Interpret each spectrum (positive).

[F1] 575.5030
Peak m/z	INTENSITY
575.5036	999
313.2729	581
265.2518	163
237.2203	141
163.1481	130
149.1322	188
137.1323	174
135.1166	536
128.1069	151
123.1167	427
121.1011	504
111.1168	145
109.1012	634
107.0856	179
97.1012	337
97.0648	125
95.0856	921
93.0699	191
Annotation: C37H67O4+; most likely C37H68O5 as [M+H-H2O]+. No structure assigned. Retention 2482 s.
Peak formulas, by exact mass: 575.5036 = C37H67O4+ (precursor) | 313.2729 = C19H37O3+ | 265.2518 = C18H33O+ | 237.2203 = C16H29O+ | 163.1481 = C12H19+ | 149.1322 = C11H17+ | 137.1323 = C10H17+ | 135.1166 = C10H15+ | 123.1167 = C9H15+ | 121.1011 = C9H13+ | 111.1168 = C8H15+ | 109.1012 = C8H13+ | 107.0856 = C8H11+ | 97.1012 = C7H13+ | 97.0648 = C6H9O+ | 95.0856 = C7H11+ | 93.0699 = C7H9+

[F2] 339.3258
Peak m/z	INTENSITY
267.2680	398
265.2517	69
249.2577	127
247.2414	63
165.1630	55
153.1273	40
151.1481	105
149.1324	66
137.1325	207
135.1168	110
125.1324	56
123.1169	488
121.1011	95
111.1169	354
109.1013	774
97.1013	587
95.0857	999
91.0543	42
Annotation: C22H43O2+; most likely C22H42O2 as [M+H]+. No structure assigned. Retention 2243 s.
Peak formulas, by exact mass: 267.2680 = C18H35O+ (C4H8O lost) | 265.2517 = C18H33O+ (C4H10O lost) | 249.2577 = C18H33+ (C4H10O2 lost) | 165.1630 = C12H21+ (C10H22O2 lost) | 151.1481 = C11H19+ (C11H24O2 lost) | 149.1324 = C11H17+ (C11H26O2 lost) | 137.1325 = C10H17+ | 135.1168 = C10H15+ | 125.1324 = C9H17+ | 123.1169 = C9H15+ | 121.1011 = C9H13+ | 111.1169 = C8H15+ | 109.1013 = C8H13+ | 97.1013 = C7H13+ | 95.0857 = C7H11+ | 91.0543 = C7H7+

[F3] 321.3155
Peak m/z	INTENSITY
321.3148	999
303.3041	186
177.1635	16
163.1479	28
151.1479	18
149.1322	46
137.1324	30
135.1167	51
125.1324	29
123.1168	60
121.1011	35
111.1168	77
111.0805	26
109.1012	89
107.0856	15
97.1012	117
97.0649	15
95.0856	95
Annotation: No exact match. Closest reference: Lactobacillic acid, CCCCCCC1CC1CCCCCCCCCC(=O)O ([M+H-H2O]+ 279.2682), shifted by +42.0470 (+C3H6). That gives C22H41O+. Retention 2065 s.
Peak formulas, by exact mass: 321.3148 = C22H41O+ (precursor) | 303.3041 = C22H39+ (H2O lost) | 177.1635 = C13H21+ (C9H20O lost) | 163.1479 = C12H19+ (C10H22O lost) | 151.1479 = C11H19+ (C11H22O lost) | 149.1322 = C11H17+ (C11H24O lost) | 137.1324 = C10H17+ (C12H24O lost) | 135.1167 = C10H15+ (C12H26O lost) | 125.1324 = C9H17+ (C13H24O lost) | 123.1168 = C9H15+ (C13H26O lost) | 121.1011 = C9H13+ | 111.1168 = C8H15+ | 111.0805 = C7H11O+ | 109.1012 = C8H13+ | 107.0856 = C8H11+ | 97.1012 = C7H13+ | 97.0649 = C6H9O+ | 95.0856 = C7H11+

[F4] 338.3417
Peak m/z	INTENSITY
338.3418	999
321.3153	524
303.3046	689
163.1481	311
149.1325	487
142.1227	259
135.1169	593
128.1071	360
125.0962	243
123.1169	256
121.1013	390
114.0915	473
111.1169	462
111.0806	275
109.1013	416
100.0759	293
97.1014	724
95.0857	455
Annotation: [M+H]+ of FA 22:1 amide, C22H43NO. Retention 2053 s.
Peak formulas, by exact mass: 338.3418 = C22H44NO+ (precursor) | 321.3153 = C22H41O+ (NH3 lost) | 303.3046 = C22H39+ (H2O + NH3 lost) | 163.1481 = C12H19+ (C10H25NO lost) | 149.1325 = C11H17+ (C11H27NO lost) | 142.1227 = C8H16NO+ (C14H28 lost) | 135.1169 = C10H15+ | 128.1071 = C7H14NO+ | 125.0962 = C8H13O+ | 123.1169 = C9H15+ | 121.1013 = C9H13+ | 114.0915 = C6H12NO+ | 111.1169 = C8H15+ | 111.0806 = C7H11O+ | 109.1013 = C8H13+ | 100.0759 = C5H10NO+ | 97.1014 = C7H13+ | 95.0857 = C7H11+

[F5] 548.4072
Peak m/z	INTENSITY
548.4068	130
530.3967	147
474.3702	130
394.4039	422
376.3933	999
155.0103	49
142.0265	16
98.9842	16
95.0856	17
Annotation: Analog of LPE O-18:2; mass difference +84.0939, +C6H12. So [M+H]+ of C29H58NO6P. Reads as C6H12 more (longer chain). The scaffold is a hypothesis. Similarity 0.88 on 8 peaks. Retention 2319 s.
Peak formulas, by exact mass: 548.4068 = C29H59NO6P+ (precursor) | 530.3967 = C29H57NO5P+ (H2O lost) | 474.3702 = C26H53NO4P+ (C3H6O2 lost) | 394.4039 = C26H52NO+ (C3H7O5P lost) | 376.3933 = C26H50N+ (C3H9O6P lost) | 155.0103 = C3H8O5P+ | 142.0265 = C2H9NO4P+ | 98.9842 = H4O4P+ | 95.0856 = C7H11+

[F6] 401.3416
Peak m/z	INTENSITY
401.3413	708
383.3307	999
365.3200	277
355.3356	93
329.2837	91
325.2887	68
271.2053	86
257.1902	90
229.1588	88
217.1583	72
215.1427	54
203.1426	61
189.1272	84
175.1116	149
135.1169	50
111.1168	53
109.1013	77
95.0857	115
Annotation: The ion is C27H45O2+. Class: Steroids and steroid derivatives. Retention 1930 s.
Peak formulas, by exact mass: 401.3413 = C27H45O2+ (precursor) | 383.3307 = C27H43O+ (H2O lost) | 365.3200 = C27H41+ (2 H2O lost) | 355.3356 = C26H43+ (CH2O2 lost) | 329.2837 = C23H37O+ (C4H8O lost) | 325.2887 = C24H37+ (C3H8O2 lost) | 271.2053 = C19H27O+ (C8H18O lost) | 257.1902 = C18H25O+ (C9H20O lost) | 229.1588 = C16H21O+ (C11H24O lost) | 217.1583 = C15H21O+ (C12H24O lost) | 215.1427 = C15H19O+ (C12H26O lost) | 203.1426 = C14H19O+ (C13H26O lost) | 189.1272 = C13H17O+ | 175.1116 = C12H15O+ | 135.1169 = C10H15+ | 111.1168 = C8H15+ | 109.1013 = C8H13+ | 95.0857 = C7H11+

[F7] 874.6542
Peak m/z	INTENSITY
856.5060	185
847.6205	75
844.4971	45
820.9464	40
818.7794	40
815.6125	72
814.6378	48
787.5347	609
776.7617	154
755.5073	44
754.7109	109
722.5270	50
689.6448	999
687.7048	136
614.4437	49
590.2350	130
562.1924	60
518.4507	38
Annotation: Lipid: PS 42:1 (C48H92NO10P, [M+H]+). Retention 2283 s.
Peak formulas, by exact mass: 815.6125 = C46H88O9P+ (C2H5NO lost) | 689.6448 = C45H85O4+ (C3H8NO6P lost)

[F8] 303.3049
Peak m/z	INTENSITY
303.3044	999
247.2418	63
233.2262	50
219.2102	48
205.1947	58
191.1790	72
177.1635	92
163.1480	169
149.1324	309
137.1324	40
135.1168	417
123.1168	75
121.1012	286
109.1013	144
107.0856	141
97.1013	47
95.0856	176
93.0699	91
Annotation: The ion is C22H39+. Retention 2085 s.
Peak formulas, by exact mass: 303.3044 = C22H39+ (precursor) | 247.2418 = C18H31+ (C4H8 lost) | 233.2262 = C17H29+ (C5H10 lost) | 219.2102 = C16H27+ (C6H12 lost) | 205.1947 = C15H25+ (C7H14 lost) | 191.1790 = C14H23+ (C8H16 lost) | 177.1635 = C13H21+ (C9H18 lost) | 163.1480 = C12H19+ (C10H20 lost) | 149.1324 = C11H17+ (C11H22 lost) | 137.1324 = C10H17+ (C12H22 lost) | 135.1168 = C10H15+ (C12H24 lost) | 123.1168 = C9H15+ (C13H24 lost) | 121.1012 = C9H13+ (C13H26 lost) | 109.1013 = C8H13+ (C14H26 lost) | 107.0856 = C8H11+ (C14H28 lost) | 97.1013 = C7H13+ | 95.0856 = C7H11+ | 93.0699 = C7H9+
Chance of each structure for C22H38 [M+H]+: CCC=CCC=CCC=CCC=CCCCCCCCCC (in silico), p=0.11 | other, p=0.89

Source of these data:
Source: Homo sapiens
MS platform: LTQ Orbitrap Velos
Time: 0 h
Strain: Calu-3
Extract: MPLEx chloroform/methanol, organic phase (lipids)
Treatment: mock infection
Material: cultured lung cells, lipid extract
Method: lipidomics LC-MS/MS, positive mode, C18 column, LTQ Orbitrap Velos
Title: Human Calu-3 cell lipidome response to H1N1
